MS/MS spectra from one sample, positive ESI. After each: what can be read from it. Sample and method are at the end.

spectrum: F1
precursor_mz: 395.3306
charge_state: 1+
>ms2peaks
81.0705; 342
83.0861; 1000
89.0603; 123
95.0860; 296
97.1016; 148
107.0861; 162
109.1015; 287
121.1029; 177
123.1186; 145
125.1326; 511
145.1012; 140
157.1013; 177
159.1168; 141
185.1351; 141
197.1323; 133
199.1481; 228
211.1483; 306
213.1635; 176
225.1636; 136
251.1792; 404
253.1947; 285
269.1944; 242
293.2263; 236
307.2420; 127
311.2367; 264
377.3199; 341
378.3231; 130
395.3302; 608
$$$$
Composition C28H43O+; not identified further. Likely class: Steroids and steroid derivatives. Confidence 1.00. tR 359 s.
Peak assignments: 81.0705 C6H9+; 83.0861 C6H11+; 95.0860 C7H11+; 97.1016 C7H13+; 107.0861 C8H11+; 109.1015 C8H13+; 125.1326 C9H17+; 145.1012 C11H13+; 157.1013 C12H13+; 159.1168 C12H15+; 197.1323 C15H17+; 199.1481 C15H19+; 211.1483 C16H19+; 213.1635 C16H21+; 225.1636 C17H21+; 251.1792 C19H23+; 253.1947 C19H25+; 293.2263 C22H29+; 307.2420 C23H31+ (C5H12O lost); 311.2367 C22H31O+ (C6H12 lost); 377.3199 C28H41+ (H2O lost); 395.3302 C28H43O+ precursor

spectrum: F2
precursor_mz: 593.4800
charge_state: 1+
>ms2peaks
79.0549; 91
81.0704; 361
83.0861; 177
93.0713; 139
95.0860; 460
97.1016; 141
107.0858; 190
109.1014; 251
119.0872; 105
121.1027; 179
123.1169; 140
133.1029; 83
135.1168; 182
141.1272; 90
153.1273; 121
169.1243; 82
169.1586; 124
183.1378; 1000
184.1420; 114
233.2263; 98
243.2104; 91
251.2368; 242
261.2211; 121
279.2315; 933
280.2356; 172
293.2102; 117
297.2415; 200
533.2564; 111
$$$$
Composition C36H65O6+; not identified further. Confidence 0.99. tR 362 s.
Peak assignments: 79.0549 C6H7+; 81.0704 C6H9+; 83.0861 C6H11+; 95.0860 C7H11+; 97.1016 C7H13+; 107.0858 C8H11+; 109.1014 C8H13+; 123.1169 C9H15+; 141.1272 C9H17O+; 153.1273 C10H17O+; 169.1586 C11H21O+; 183.1378 C11H19O2+; 233.2263 C17H29+; 243.2104 C18H27+; 251.2368 C17H31O+; 261.2211 C18H29O+; 279.2315 C18H31O2+

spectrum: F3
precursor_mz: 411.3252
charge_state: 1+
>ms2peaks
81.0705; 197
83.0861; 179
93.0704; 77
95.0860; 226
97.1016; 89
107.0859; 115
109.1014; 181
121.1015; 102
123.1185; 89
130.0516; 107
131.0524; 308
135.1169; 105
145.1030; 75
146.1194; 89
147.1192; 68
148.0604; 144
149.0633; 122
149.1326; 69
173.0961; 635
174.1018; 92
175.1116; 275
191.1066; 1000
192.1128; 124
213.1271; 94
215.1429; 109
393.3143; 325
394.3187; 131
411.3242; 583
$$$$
Ion C28H43O2+, likely [M+H]+ of C28H42O2; structure open. Confidence 0.82. tR 353 s.
Chance of each structure: C=C(CCC(C)C1CCC2C3=C(CCC21C)C1(C)CCC(O)CC1=CC3=O)C(C)C as [M+H]+ (in silico) 0.12; Ergosterol peroxide, CC(C)C(C)C=CC(C)C1CCC2C1(C)CCC1C23C=CC2(CC(O)CCC12C)OO3 as [M+H-H2O]+ 0.03; something else 0.85
Peak assignments: 81.0705 C6H9+; 83.0861 C6H11+; 93.0704 C7H9+; 95.0860 C7H11+; 97.1016 C7H13+; 107.0859 C8H11+; 109.1014 C8H13+; 149.1326 C11H17+; 173.0961 C12H13O+; 175.1116 C12H15O+; 191.1066 C12H15O2+; 213.1271 C15H17O+; 215.1429 C15H19O+; 393.3143 C28H41O+ (H2O lost); 411.3242 C28H43O2+ precursor

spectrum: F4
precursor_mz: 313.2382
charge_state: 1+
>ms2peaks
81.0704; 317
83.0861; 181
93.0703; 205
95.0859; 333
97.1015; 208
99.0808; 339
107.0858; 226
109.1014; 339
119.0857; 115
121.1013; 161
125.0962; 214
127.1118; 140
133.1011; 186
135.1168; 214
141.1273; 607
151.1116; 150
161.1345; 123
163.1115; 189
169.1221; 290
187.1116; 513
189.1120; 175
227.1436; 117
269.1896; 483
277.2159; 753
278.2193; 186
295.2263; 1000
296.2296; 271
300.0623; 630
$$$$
Composition C18H33O4+; not identified further. Confidence 1.00. tR 349 s.
Peak assignments: 81.0704 C6H9+; 83.0861 C6H11+; 93.0703 C7H9+; 95.0859 C7H11+; 97.1015 C7H13+; 99.0808 C6H11O+; 107.0858 C8H11+; 109.1014 C8H13+; 119.0857 C9H11+; 125.0962 C8H13O+; 127.1118 C8H15O+; 141.1273 C9H17O+; 151.1116 C10H15O+; 163.1115 C11H15O+; 169.1221 C10H17O2+; 189.1120 C9H17O4+; 277.2159 C18H29O2+ (2 H2O lost); 295.2263 C18H31O3+ (H2O lost)

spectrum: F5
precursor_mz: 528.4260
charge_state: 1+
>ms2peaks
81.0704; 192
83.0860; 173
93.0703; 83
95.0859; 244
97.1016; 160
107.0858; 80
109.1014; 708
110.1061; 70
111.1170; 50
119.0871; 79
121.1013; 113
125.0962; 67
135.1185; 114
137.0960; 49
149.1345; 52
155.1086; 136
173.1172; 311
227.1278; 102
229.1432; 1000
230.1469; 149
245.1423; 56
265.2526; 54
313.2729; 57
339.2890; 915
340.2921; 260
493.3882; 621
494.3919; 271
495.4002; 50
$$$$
Ion C30H58NO6+, likely [M+NH4]+ of C30H54O6; structure open. Likely class: Glycerolipids. Confidence 0.97. tR 357 s.
Peak assignments: 81.0704 C6H9+; 83.0860 C6H11+; 93.0703 C7H9+; 95.0859 C7H11+; 97.1016 C7H13+; 107.0858 C8H11+; 109.1014 C8H13+; 111.1170 C8H15+; 125.0962 C8H13O+; 137.0960 C9H13O+; 173.1172 C9H17O3+; 227.1278 C12H19O4+; 229.1432 C12H21O4+; 265.2526 C18H33O+; 339.2890 C21H39O3+; 493.3882 C30H53O5+ (H2O + NH3 lost)

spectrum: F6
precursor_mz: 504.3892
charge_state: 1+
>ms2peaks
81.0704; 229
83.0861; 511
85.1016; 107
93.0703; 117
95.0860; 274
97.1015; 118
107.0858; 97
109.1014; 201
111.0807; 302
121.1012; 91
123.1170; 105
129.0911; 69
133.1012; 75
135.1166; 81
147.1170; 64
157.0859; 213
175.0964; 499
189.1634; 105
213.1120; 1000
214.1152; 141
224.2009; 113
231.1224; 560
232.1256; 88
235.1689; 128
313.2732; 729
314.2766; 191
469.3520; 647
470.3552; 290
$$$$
Ion C27H54NO7+, likely [M+NH4]+ of C27H50O7; structure open. Likely class: Glycerolipids. Confidence 0.96. tR 345 s.
Peak assignments: 81.0704 C6H9+; 83.0861 C6H11+; 85.1016 C6H13+; 93.0703 C7H9+; 95.0860 C7H11+; 97.1015 C7H13+; 107.0858 C8H11+; 109.1014 C8H13+; 111.0807 C7H11O+; 123.1170 C9H15+; 129.0911 C7H13O2+; 147.1170 C11H15+; 157.0859 C8H13O3+; 175.0964 C8H15O4+; 189.1634 C14H21+; 213.1120 C11H17O4+; 224.2009 C14H26NO+; 231.1224 C11H19O5+; 235.1689 C15H23O2+; 313.2732 C19H37O3+; 469.3520 C27H49O6+ (H2O + NH3 lost)

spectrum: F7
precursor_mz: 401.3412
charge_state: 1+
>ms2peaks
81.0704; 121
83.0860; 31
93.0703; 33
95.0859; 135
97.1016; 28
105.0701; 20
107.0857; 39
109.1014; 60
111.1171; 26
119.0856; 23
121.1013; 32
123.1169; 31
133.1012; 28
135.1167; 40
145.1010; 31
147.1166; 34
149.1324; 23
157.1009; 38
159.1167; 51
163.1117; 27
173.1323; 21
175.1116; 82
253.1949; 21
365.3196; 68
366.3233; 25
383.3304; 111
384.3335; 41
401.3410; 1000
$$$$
Putatively 7-Oxocholesterol (C27H44O2, [M+H]+): CC(C)CCCC(C)C1CCC2C3C(=O)C=C4CC(O)CCC4(C)C3CCC12C Alternative with the same formula: Calcidiol (C=C1CCC(O)CC1=CC=C1CCCC2(C)C1CCC2C(C)CCCC(C)(C)O). Class: Lipids and lipid-like molecules / Steroids and steroid derivatives. tR 362 s.
Peak assignments: 81.0704 C6H9+; 83.0860 C6H11+; 93.0703 C7H9+; 95.0859 C7H11+; 105.0701 C8H9+; 107.0857 C8H11+; 109.1014 C8H13+; 119.0856 C9H11+; 123.1169 C9H15+; 145.1010 C11H13+; 147.1166 C11H15+; 149.1324 C11H17+; 157.1009 C12H13+; 159.1167 C12H15+; 163.1117 C11H15O+; 173.1323 C13H17+; 175.1116 C12H15O+; 365.3196 C27H41+ (2 H2O lost); 383.3304 C27H43O+ (H2O lost); 401.3410 C27H45O2+ precursor

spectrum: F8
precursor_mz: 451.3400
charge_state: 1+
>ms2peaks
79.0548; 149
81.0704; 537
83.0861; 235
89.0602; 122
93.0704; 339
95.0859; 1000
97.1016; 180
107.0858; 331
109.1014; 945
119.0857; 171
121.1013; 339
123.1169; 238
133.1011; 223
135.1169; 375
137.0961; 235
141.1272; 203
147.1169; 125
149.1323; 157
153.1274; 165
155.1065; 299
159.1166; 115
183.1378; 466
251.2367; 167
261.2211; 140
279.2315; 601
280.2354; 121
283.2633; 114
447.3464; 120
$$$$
Composition C27H47O5+; not identified further. Confidence 0.98. tR 346 s.
Peak assignments: 79.0548 C6H7+; 81.0704 C6H9+; 83.0861 C6H11+; 93.0704 C7H9+; 95.0859 C7H11+; 97.1016 C7H13+; 107.0858 C8H11+; 109.1014 C8H13+; 119.0857 C9H11+; 123.1169 C9H15+; 137.0961 C9H13O+; 141.1272 C9H17O+; 147.1169 C11H15+; 149.1323 C11H17+; 153.1274 C10H17O+; 155.1065 C9H15O2+; 159.1166 C12H15+; 183.1378 C11H19O2+; 251.2367 C17H31O+; 261.2211 C18H29O+; 279.2315 C18H31O2+; 283.2633 C18H35O2+

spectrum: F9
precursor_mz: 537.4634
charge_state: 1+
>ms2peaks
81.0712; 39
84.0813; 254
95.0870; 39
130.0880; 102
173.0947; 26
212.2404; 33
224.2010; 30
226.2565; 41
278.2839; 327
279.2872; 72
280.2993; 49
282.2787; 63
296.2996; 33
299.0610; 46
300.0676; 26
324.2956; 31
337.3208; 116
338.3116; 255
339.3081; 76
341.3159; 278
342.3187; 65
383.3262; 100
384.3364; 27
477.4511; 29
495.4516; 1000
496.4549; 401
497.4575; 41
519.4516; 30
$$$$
No annotation. tR 364 s.

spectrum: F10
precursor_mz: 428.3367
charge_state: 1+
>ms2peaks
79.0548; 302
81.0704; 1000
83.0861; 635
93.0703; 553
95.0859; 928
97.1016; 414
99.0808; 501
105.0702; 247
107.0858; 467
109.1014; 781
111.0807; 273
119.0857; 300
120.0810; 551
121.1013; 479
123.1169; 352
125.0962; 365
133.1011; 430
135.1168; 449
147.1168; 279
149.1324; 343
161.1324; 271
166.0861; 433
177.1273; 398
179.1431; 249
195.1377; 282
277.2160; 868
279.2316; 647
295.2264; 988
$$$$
Composition C24H46NO5+; not identified further. Confidence 0.98. tR 337 s.
Peak assignments: 79.0548 C6H7+; 81.0704 C6H9+; 83.0861 C6H11+; 93.0703 C7H9+; 95.0859 C7H11+; 97.1016 C7H13+; 99.0808 C6H11O+; 105.0702 C8H9+; 107.0858 C8H11+; 109.1014 C8H13+; 111.0807 C7H11O+; 119.0857 C9H11+; 123.1169 C9H15+; 125.0962 C8H13O+; 147.1168 C11H15+; 149.1324 C11H17+; 161.1324 C12H17+; 166.0861 C9H12NO2+; 177.1273 C12H17O+; 179.1431 C12H19O+; 195.1377 C12H19O2+; 279.2316 C18H31O2+; 295.2264 C18H31O3+

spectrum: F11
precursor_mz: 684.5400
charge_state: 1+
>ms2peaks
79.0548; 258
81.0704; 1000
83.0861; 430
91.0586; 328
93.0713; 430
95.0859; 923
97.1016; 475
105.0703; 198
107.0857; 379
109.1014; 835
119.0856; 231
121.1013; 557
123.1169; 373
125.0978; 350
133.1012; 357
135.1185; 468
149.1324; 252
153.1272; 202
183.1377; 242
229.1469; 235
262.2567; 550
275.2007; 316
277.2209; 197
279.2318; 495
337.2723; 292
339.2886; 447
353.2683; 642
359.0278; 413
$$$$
Composition C39H74NO8+; not identified further. Confidence 0.95. tR 362 s.
Peak assignments: 79.0548 C6H7+; 81.0704 C6H9+; 83.0861 C6H11+; 95.0859 C7H11+; 97.1016 C7H13+; 105.0703 C8H9+; 107.0857 C8H11+; 109.1014 C8H13+; 119.0856 C9H11+; 123.1169 C9H15+; 149.1324 C11H17+; 153.1272 C10H17O+; 183.1377 C11H19O2+; 229.1469 C15H19NO+•; 275.2007 C18H27O2+; 279.2318 C18H31O2+; 339.2886 C21H39O3+; 353.2683 C21H37O4+

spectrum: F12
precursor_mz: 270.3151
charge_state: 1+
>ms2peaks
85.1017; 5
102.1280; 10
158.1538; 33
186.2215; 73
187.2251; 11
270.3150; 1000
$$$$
Composition C18H40N+; not identified further. Likely class: Organonitrogen compounds. Confidence 1.00. tR 341 s.
Peak assignments: 85.1017 C6H13+; 102.1280 C6H16N+; 186.2215 C12H28N+ (C6H12 lost); 270.3150 C18H40N+ precursor

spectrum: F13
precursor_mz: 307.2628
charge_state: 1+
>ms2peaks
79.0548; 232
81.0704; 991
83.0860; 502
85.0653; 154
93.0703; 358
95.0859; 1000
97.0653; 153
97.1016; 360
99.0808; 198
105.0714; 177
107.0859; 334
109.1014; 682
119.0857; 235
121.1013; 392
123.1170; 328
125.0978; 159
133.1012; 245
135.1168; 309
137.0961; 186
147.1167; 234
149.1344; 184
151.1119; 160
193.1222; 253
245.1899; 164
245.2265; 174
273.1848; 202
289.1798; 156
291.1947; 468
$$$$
Composition C20H35O2+; not identified further. Confidence 1.00. tR 338 s.
Peak assignments: 79.0548 C6H7+; 81.0704 C6H9+; 83.0860 C6H11+; 85.0653 C5H9O+; 93.0703 C7H9+; 95.0859 C7H11+; 97.0653 C6H9O+; 97.1016 C7H13+; 99.0808 C6H11O+; 107.0859 C8H11+; 109.1014 C8H13+; 119.0857 C9H11+; 123.1170 C9H15+; 137.0961 C9H13O+; 147.1167 C11H15+; 151.1119 C10H15O+; 193.1222 C12H17O2+; 245.1899 C17H25O+ (C3H10O lost); 245.2265 C18H29+ (C2H6O2 lost)

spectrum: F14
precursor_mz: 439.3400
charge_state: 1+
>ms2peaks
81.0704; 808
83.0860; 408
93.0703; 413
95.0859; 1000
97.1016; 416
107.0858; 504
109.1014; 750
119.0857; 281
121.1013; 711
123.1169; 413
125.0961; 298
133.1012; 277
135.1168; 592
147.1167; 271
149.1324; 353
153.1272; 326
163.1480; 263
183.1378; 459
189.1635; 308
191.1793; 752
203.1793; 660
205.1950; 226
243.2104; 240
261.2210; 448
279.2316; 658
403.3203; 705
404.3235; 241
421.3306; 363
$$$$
Ion C26H47O5+; neutral C26H46O5, RDBE 4; structure open. tR 339 s.
Peak assignments: 81.0704 C6H9+; 83.0860 C6H11+; 93.0703 C7H9+; 95.0859 C7H11+; 97.1016 C7H13+; 107.0858 C8H11+; 109.1014 C8H13+; 119.0857 C9H11+; 123.1169 C9H15+; 125.0961 C8H13O+; 147.1167 C11H15+; 149.1324 C11H17+; 153.1272 C10H17O+; 163.1480 C12H19+; 183.1378 C11H19O2+; 189.1635 C14H21+; 191.1793 C14H23+; 203.1793 C15H23+; 205.1950 C15H25+; 261.2210 C18H29O+; 279.2316 C18H31O2+; 403.3203 C26H43O3+ (2 H2O lost); 421.3306 C26H45O4+ (H2O lost)

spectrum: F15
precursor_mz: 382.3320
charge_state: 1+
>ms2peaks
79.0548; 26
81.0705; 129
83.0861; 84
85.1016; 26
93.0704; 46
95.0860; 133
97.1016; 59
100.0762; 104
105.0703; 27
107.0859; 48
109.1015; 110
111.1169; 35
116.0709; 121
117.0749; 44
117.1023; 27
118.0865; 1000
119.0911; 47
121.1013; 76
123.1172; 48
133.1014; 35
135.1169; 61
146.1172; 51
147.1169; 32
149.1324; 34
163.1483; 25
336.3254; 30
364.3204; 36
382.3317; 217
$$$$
Ion C23H44NO3+, likely [M+H]+ of C23H43NO3; structure open. Confidence 0.96. tR 343 s.
Peak assignments: 81.0705 C6H9+; 83.0861 C6H11+; 93.0704 C7H9+; 95.0860 C7H11+; 97.1016 C7H13+; 100.0762 C5H10NO+; 107.0859 C8H11+; 109.1015 C8H13+; 116.0709 C5H10NO2+; 118.0865 C5H12NO2+; 123.1172 C9H15+; 146.1172 C7H16NO2+; 382.3317 C23H44NO3+ precursor

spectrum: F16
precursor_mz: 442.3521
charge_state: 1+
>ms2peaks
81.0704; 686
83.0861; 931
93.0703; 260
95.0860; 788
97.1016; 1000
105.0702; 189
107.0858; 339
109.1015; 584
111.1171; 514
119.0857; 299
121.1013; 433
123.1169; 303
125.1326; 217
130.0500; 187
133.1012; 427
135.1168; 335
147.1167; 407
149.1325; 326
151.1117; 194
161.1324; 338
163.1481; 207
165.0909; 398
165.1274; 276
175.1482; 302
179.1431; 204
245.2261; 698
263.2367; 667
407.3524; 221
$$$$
Formula only (level 4): ion C25H48NO5+; adduct uncertain. tR 346 s.
Peak assignments: 81.0704 C6H9+; 83.0861 C6H11+; 93.0703 C7H9+; 95.0860 C7H11+; 97.1016 C7H13+; 105.0702 C8H9+; 107.0858 C8H11+; 109.1015 C8H13+; 111.1171 C8H15+; 119.0857 C9H11+; 123.1169 C9H15+; 125.1326 C9H17+; 130.0500 C5H8NO3+; 147.1167 C11H15+; 149.1325 C11H17+; 151.1117 C10H15O+; 161.1324 C12H17+; 163.1481 C12H19+; 165.0909 C10H13O2+; 165.1274 C11H17O+; 175.1482 C13H19+; 179.1431 C12H19O+; 263.2367 C18H31O+

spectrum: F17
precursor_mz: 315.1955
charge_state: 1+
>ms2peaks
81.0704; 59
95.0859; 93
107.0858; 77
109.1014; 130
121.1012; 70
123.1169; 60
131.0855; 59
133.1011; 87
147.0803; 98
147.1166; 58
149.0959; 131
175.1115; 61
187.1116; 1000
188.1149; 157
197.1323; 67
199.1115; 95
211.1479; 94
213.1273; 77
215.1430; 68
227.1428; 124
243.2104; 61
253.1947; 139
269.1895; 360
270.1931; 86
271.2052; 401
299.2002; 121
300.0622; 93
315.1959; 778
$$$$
Composition C20H27O3+; not identified further. Likely class: Prenol lipids. Confidence 1.00. tR 340 s.
Peak assignments: 81.0704 C6H9+; 95.0859 C7H11+; 107.0858 C8H11+; 109.1014 C8H13+; 123.1169 C9H15+; 131.0855 C10H11+; 147.0803 C10H11O+; 147.1166 C11H15+; 149.0959 C10H13O+; 175.1115 C12H15O+; 187.1116 C13H15O+; 197.1323 C15H17+; 199.1115 C14H15O+; 211.1479 C16H19+; 213.1273 C15H17O+; 215.1430 C15H19O+; 227.1428 C16H19O+ (C4H8O2 lost); 243.2104 C18H27+ (C2O3 lost); 253.1947 C19H25+ (CH2O3 lost); 269.1895 C19H25O+ (CH2O2 lost); 271.2052 C19H27O+ (CO2 lost); 315.1959 C20H27O3+ precursor

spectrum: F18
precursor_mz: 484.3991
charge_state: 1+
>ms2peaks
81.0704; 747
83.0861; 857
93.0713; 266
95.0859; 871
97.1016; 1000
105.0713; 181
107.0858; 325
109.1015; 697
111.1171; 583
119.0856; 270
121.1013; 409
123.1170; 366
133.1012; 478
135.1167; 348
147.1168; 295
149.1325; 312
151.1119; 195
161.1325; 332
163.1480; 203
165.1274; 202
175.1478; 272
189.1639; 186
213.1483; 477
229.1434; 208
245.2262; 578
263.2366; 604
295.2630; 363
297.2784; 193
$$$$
Best ion formula, uncertain: C28H54NO5+. Confidence 0.69. tR 360 s.
Peak assignments: 81.0704 C6H9+; 83.0861 C6H11+; 95.0859 C7H11+; 97.1016 C7H13+; 107.0858 C8H11+; 109.1015 C8H13+; 111.1171 C8H15+; 119.0856 C9H11+; 123.1170 C9H15+; 147.1168 C11H15+; 149.1325 C11H17+; 151.1119 C10H15O+; 161.1325 C12H17+; 163.1480 C12H19+; 165.1274 C11H17O+; 175.1478 C13H19+; 189.1639 C14H21+; 213.1483 C12H21O3+; 229.1434 C12H21O4+; 245.2262 C18H29+; 263.2366 C18H31O+; 295.2630 C19H35O2+; 297.2784 C19H37O2+

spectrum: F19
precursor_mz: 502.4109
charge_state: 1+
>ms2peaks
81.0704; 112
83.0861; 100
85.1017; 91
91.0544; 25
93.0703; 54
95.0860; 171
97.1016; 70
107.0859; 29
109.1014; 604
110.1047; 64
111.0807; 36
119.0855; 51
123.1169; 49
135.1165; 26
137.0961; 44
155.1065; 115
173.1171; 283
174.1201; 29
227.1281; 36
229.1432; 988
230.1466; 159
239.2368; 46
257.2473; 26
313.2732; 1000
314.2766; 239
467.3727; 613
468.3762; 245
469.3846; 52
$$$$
Best ion formula, uncertain: C28H56NO6+. tR 356 s.
Peak assignments: 81.0704 C6H9+; 83.0861 C6H11+; 85.1017 C6H13+; 93.0703 C7H9+; 95.0860 C7H11+; 97.1016 C7H13+; 109.1014 C8H13+; 119.0855 C9H11+; 123.1169 C9H15+; 137.0961 C9H13O+; 155.1065 C9H15O2+; 173.1171 C9H17O3+; 229.1432 C12H21O4+; 239.2368 C16H31O+; 313.2732 C19H37O3+; 467.3727 C28H51O5+ (H2O + NH3 lost)

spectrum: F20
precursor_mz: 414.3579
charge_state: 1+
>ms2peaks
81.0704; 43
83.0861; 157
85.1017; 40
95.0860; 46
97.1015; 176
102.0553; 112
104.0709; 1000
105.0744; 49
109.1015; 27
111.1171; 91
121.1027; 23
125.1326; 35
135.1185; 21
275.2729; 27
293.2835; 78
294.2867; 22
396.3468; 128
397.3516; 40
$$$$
Composition C24H48NO4+; not identified further. Likely class: Carboxylic acids and derivatives. Confidence 1.00. tR 341 s.
Peak assignments: 81.0704 C6H9+; 83.0861 C6H11+; 95.0860 C7H11+; 97.1015 C7H13+; 102.0553 C4H8NO2+; 104.0709 C4H10NO2+; 111.1171 C8H15+; 293.2835 C20H37O+; 396.3468 C24H46NO3+ (H2O lost)

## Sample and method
Study organism: Homo sapiens
Acquired on: Q Exactive
Preparation in this study: Soil swab extracts analysed by LC-MS/MS on a Q Exactive; injection blanks and an extraction blank included.
Material: soil beneath corpse left hip
Setting: pine forest
Time: 16 days since placement
Health: post rupture
Treatment: corpse decomposition
Study: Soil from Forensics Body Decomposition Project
